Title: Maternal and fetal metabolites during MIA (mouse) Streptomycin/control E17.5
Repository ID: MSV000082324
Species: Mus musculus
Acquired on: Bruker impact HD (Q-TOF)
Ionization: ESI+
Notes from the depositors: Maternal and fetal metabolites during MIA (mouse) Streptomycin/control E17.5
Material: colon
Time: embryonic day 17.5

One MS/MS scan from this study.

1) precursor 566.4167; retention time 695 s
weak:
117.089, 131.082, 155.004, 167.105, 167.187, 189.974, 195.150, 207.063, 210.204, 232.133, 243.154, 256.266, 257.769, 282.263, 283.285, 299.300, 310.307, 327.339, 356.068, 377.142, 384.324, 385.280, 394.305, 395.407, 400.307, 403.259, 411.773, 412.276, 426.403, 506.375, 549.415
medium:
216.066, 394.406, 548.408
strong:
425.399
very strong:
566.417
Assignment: lysophosphatidylethanolamine; LPE 24:0; C29H60NO7P; [M+H]+.
Assigned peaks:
  566.417 C29H61NO7P+ precursor
  548.408 C29H59NO6P+ (loss of H2O)
  425.399 C27H53O3+
  394.406 C26H52NO+
  256.266 C16H34NO+
  232.133 C14H18NO2+
